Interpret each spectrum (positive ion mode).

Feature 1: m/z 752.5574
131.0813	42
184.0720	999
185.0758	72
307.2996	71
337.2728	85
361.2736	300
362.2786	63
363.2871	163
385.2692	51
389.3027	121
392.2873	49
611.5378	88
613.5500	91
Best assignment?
Ion formula C43H79NO7P+; adduct and structure open. Likely class: Glycerophospholipids. tR 9.4 min.
Assigned peaks: 337.2728 = C21H37O3+ | 363.2871 = C23H39O3+ | 389.3027 = C25H41O3+ | 611.5378 = C41H71O3+ | 613.5500 = C41H73O3+

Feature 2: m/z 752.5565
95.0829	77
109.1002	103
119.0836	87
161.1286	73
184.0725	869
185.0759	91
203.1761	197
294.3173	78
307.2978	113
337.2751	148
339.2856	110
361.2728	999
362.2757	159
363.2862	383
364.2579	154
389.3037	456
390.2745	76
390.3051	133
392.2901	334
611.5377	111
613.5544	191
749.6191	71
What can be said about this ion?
Ion formula C43H79NO7P+; adduct and structure open. Likely class: Glycerophospholipids. tR 8.3 min.
Assigned peaks: 109.1002 = C8H13+ | 307.2978 = C21H39O+ | 337.2751 = C24H35N+• | 339.2856 = C21H39O3+ | 361.2728 = C23H37O3+ | 363.2862 = C23H39O3+ | 364.2579 = C18H39NO4P+ | 389.3037 = C25H41O3+ | 611.5377 = C41H71O3+ | 613.5544 = C41H73O3+

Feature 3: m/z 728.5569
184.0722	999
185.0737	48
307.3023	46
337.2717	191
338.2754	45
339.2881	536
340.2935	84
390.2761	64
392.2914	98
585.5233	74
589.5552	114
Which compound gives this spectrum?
Ion formula C41H79NO7P+; adduct and structure open. Likely class: Glycerophospholipids. tR 9.8 min.
Assigned peaks: 337.2717 = C21H37O3+ | 339.2881 = C21H39O3+ | 585.5233 = C39H69O3+

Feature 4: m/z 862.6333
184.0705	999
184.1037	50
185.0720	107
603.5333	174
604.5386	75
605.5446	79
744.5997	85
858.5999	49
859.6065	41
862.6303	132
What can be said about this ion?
Lipid: PC 42:6 (C50H88NO8P, [M+H]+). tR 9.1 min.
Assigned peaks: 605.5446 = C39H73O4+ | 744.5997 = C46H83NO4P+ | 862.6303 = precursor

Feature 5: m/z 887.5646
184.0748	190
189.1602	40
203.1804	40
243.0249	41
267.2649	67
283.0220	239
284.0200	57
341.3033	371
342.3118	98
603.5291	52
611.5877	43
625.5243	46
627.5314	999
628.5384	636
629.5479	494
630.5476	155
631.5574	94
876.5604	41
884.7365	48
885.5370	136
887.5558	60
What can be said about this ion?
C47H84O13P+; most likely C47H83O13P as [M+H]+. No structure assigned. Likely class: Glycerophospholipids. tR 8.1 min.
Assigned peaks: 243.0249 = C6H12O8P+ | 341.3033 = C21H41O3+ | 603.5291 = C39H71O4+ | 625.5243 = C38H74O4P+ | 627.5314 = C41H71O4+ | 628.5384 = C41H72O4+• | 629.5479 = C41H73O4+ | 887.5558 = precursor

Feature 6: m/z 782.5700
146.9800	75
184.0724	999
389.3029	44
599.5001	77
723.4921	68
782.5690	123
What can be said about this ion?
Ion formula C42H82NNaO8P+; adduct and structure open. Likely class: Glycerophospholipids. tR 9.5 min.
Assigned peaks: 146.9800 = C2H5NaO4P+ | 389.3029 = C25H41O3+ | 723.4921 = C39H73NaO8P+ | 782.5690 = precursor

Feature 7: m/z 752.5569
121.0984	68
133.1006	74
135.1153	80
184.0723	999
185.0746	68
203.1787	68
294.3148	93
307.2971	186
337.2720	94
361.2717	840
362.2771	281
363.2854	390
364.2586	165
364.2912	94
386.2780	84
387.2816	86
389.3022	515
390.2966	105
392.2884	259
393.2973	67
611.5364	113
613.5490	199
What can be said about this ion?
Ion formula C43H79NO7P+; adduct and structure open. Likely class: Glycerophospholipids. tR 8.3 min.
Assigned peaks: 133.1006 = C10H13+ | 135.1153 = C10H15+ | 203.1787 = C15H23+ | 294.3148 = C20H40N+ | 307.2971 = C21H39O+ | 337.2720 = C21H37O3+ | 361.2717 = C23H37O3+ | 363.2854 = C23H39O3+ | 364.2586 = C18H39NO4P+ | 386.2780 = C21H41NO3P+ | 389.3022 = C25H41O3+ | 390.2966 = C24H40NO3+ | 392.2884 = C20H43NO4P+ | 393.2973 = C24H41O4+ | 611.5364 = C41H71O3+ | 613.5490 = C41H73O3+

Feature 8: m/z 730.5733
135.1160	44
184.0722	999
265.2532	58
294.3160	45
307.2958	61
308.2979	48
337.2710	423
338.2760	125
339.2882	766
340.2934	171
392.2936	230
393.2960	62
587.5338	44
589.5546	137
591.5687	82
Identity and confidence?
Ion formula C41H81NO7P+; adduct and structure open. Likely class: Glycerophospholipids. tR 8.1 min.
Assigned peaks: 135.1160 = C10H15+ | 307.2958 = C21H39O+ | 337.2710 = C21H37O3+ | 339.2882 = C21H39O3+ | 392.2936 = C27H38NO+ | 587.5338 = C39H71O3+ | 589.5546 = C39H73O3+ | 591.5687 = C39H75O3+

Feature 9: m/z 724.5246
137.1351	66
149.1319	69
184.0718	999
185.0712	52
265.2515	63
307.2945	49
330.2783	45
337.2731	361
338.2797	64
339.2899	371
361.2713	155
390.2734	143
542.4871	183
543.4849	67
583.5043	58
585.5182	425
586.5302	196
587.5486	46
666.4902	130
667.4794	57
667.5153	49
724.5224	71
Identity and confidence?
Ion formula C41H75NO7P+; adduct and structure open. Likely class: Glycerophospholipids. tR 9.8 min.
Assigned peaks: 149.1319 = C11H17+ | 265.2515 = C18H33O+ | 330.2783 = C22H36NO+ | 337.2731 = C21H37O3+ | 338.2797 = C17H41NO3P+ | 339.2899 = C24H37N+• | 361.2713 = C23H37O3+ | 390.2734 = C20H41NO4P+ | 543.4849 = C33H68O3P+ | 583.5043 = C39H67O3+ | 585.5182 = C39H69O3+ | 666.4902 = C39H71O6P+• | 724.5224 = precursor

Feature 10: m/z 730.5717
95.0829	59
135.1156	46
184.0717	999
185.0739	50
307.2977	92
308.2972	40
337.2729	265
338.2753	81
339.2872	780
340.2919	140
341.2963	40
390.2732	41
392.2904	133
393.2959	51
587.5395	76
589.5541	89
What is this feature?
Ion formula C41H81NO7P+; adduct and structure open. Likely class: Glycerophospholipids. tR 9.1 min.
Assigned peaks: 135.1156 = C10H15+ | 307.2977 = C21H39O+ | 337.2729 = C21H37O3+ | 339.2872 = C21H39O3+ | 390.2732 = C20H41NO4P+ | 589.5541 = C39H73O3+

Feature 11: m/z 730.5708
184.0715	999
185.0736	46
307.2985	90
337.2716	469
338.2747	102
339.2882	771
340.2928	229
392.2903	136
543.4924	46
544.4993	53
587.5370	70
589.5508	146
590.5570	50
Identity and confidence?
Ion formula C41H81NO7P+; adduct and structure open. Likely class: Glycerophospholipids. tR 9.1 min.
Assigned peaks: 307.2985 = C21H39O+ | 337.2716 = C21H37O3+ | 339.2882 = C21H39O3+ | 587.5370 = C39H71O3+ | 589.5508 = C39H73O3+

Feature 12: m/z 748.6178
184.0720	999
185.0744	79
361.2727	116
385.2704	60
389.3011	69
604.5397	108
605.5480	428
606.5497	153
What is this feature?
Lipid: PC O-34:0 (C42H86NO7P, [M+H]+). tR 8.1 min.
Assigned peaks: 361.2727 = C23H37O3+ | 389.3011 = C25H41O3+ | 604.5397 = C35H75NO4P+ | 605.5480 = C39H73O4+

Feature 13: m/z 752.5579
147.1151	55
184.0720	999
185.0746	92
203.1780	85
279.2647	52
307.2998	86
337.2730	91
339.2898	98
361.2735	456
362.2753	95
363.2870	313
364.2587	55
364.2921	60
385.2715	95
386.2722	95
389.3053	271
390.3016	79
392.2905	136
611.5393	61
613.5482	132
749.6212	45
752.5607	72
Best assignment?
Ion formula C43H79NO7P+; adduct and structure open. Likely class: Glycerophospholipids. tR 8.8 min.
Assigned peaks: 147.1151 = C11H15+ | 203.1780 = C15H23+ | 337.2730 = C21H37O3+ | 363.2870 = C23H39O3+ | 364.2587 = C18H39NO4P+ | 385.2715 = C25H37O3+ | 389.3053 = C28H39N+• | 613.5482 = C41H73O3+ | 752.5607 = precursor

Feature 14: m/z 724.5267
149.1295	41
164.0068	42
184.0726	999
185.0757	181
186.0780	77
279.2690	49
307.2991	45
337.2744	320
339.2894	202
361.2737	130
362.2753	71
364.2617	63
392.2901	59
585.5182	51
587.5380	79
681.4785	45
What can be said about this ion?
Ion formula C41H75NO7P+; adduct and structure open. Likely class: Glycerophospholipids. tR 8.8 min.
Assigned peaks: 307.2991 = C21H39O+ | 337.2744 = C24H35N+• | 339.2894 = C24H37N+• | 361.2737 = C26H35N+• | 364.2617 = C25H34NO+ | 585.5182 = C39H69O3+ | 587.5380 = C39H71O3+ | 681.4785 = C39H70O7P+

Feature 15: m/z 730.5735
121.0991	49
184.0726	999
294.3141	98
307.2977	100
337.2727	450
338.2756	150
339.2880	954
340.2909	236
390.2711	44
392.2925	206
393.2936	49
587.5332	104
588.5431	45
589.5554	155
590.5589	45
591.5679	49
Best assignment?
Ion formula C41H81NO7P+; adduct and structure open. Likely class: Glycerophospholipids. tR 8.6 min.
Assigned peaks: 294.3141 = C20H40N+ | 307.2977 = C21H39O+ | 337.2727 = C21H37O3+ | 339.2880 = C21H39O3+ | 392.2925 = C27H38NO+ | 587.5332 = C39H71O3+ | 588.5431 = C35H75NO3P+ | 591.5679 = C39H75O3+

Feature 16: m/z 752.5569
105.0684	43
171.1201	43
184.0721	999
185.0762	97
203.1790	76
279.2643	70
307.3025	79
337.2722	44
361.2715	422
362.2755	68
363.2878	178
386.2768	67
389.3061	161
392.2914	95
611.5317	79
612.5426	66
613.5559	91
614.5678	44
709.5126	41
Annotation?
Ion formula C43H79NO7P+; adduct and structure open. Likely class: Glycerophospholipids. tR 9.3 min.
Assigned peaks: 105.0684 = C8H9+ | 203.1790 = C15H23+ | 337.2722 = C21H37O3+ | 361.2715 = C23H37O3+ | 363.2878 = C23H39O3+ | 389.3061 = C28H39N+• | 612.5426 = C37H75NO3P+ | 709.5126 = C41H74O7P+

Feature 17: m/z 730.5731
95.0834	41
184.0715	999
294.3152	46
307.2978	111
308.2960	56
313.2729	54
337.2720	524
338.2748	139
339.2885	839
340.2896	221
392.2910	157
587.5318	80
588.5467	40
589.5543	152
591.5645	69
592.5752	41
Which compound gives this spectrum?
Ion formula C41H81NO7P+; adduct and structure open. Likely class: Glycerophospholipids. tR 8.1 min.
Assigned peaks: 294.3152 = C20H40N+ | 307.2978 = C21H39O+ | 313.2729 = C19H37O3+ | 337.2720 = C21H37O3+ | 339.2885 = C21H39O3+ | 588.5467 = C35H75NO3P+ | 589.5543 = C39H73O3+ | 591.5645 = C39H75O3+

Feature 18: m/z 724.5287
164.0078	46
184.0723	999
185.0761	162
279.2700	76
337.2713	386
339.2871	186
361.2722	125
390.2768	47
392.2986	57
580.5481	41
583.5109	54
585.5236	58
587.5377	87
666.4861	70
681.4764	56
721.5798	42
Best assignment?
Ion formula C41H75NO7P+; adduct and structure open. Likely class: Glycerophospholipids. tR 8.8 min.
Assigned peaks: 337.2713 = C21H37O3+ | 339.2871 = C21H39O3+ | 361.2722 = C23H37O3+ | 390.2768 = C27H36NO+ | 587.5377 = C39H71O3+

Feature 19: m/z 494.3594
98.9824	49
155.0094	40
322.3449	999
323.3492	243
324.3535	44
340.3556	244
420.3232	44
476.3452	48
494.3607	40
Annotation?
C25H52NO6P, seen as [M+H]+: LPE O-20:1. Class: ether lysophosphatidylethanolamine. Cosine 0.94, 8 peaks. tR 8.4 min.
Assigned peaks: 155.0094 = C3H8O5P+ | 322.3449 = C22H44N+ | 340.3556 = C22H46NO+ | 420.3232 = C22H47NO4P+ | 476.3452 = C25H51NO5P+ | 494.3607 = precursor

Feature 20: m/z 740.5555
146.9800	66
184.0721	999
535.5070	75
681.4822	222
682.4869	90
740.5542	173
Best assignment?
Ion formula C40H80NNaO7P+; adduct and structure open. Likely class: Glycerophospholipids. tR 9.0 min.
Assigned peaks: 146.9800 = C2H5NaO4P+ | 535.5070 = C35H67O3+ | 681.4822 = C37H71NaO7P+ | 740.5542 = precursor

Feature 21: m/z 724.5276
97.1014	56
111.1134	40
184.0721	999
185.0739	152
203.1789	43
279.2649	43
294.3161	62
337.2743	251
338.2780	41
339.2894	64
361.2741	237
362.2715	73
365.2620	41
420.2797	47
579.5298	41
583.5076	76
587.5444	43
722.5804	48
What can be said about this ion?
Ion formula C41H75NO7P+; adduct and structure open. Likely class: Glycerophospholipids. tR 8.2 min.
Assigned peaks: 97.1014 = C7H13+ | 203.1789 = C15H23+ | 279.2649 = C19H35O+ | 337.2743 = C24H35N+• | 361.2741 = C26H35N+• | 579.5298 = C37H71O4+ | 583.5076 = C39H67O3+

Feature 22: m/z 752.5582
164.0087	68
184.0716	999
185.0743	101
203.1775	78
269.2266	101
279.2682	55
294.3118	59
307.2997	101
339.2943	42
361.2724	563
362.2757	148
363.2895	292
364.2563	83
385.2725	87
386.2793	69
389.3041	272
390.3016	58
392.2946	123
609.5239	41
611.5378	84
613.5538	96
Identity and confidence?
Ion formula C43H79NO7P+; adduct and structure open. Likely class: Glycerophospholipids. tR 8.8 min.
Assigned peaks: 164.0087 = C4H7NO4P+ | 203.1775 = C15H23+ | 361.2724 = C23H37O3+ | 363.2895 = C26H37N+• | 385.2725 = C25H37O3+ | 386.2793 = C21H41NO3P+ | 389.3041 = C25H41O3+ | 611.5378 = C41H71O3+ | 613.5538 = C41H73O3+

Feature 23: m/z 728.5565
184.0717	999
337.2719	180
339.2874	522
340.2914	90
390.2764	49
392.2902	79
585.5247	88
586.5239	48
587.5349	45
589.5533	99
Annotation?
Ion formula C41H79NO7P+; adduct and structure open. Likely class: Glycerophospholipids. tR 9.8 min.
Assigned peaks: 337.2719 = C21H37O3+ | 339.2874 = C21H39O3+ | 390.2764 = C27H36NO+ | 587.5349 = C39H71O3+ | 589.5533 = C39H73O3+

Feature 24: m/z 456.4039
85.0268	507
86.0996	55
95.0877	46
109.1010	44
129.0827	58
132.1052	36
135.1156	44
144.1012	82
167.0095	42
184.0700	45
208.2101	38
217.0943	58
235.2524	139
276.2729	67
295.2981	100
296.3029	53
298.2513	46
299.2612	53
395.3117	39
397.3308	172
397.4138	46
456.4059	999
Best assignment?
acylcarnitine; CAR 20:0; C27H53NO4; [M+H]+. The spectrum gives chain length, not branching or attachment site. tR 9.5 min.
Assigned peaks: 109.1010 = C8H13+ | 135.1156 = C10H15+ | 144.1012 = C7H14NO2+ | 295.2981 = C20H39O+ | 397.3308 = C24H45O4+ | 456.4059 = precursor

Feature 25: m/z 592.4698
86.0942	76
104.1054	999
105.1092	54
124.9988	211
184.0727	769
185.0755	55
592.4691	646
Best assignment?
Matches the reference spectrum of LPC O-24:1: C32H66NO6P, ion [M+H]+. Belongs to ether lysophosphatidylcholine. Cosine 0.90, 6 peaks. tR 9.5 min.
Assigned peaks: 104.1054 = C5H14NO+ | 124.9988 = C2H6O4P+ | 592.4691 = precursor

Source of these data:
Source: Homo sapiens
Mass spectrometer: maXis
Preparation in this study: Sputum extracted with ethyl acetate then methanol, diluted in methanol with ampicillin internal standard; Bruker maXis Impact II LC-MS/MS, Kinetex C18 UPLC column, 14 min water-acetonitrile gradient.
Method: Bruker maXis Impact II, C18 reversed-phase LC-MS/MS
Clinical group: cystic fibrosis
Extract: ethyl acetate and methanol
Material: sputum
Data set: Longitudinal CF Sputum Samples
Keywords: Cystic Fibrosis
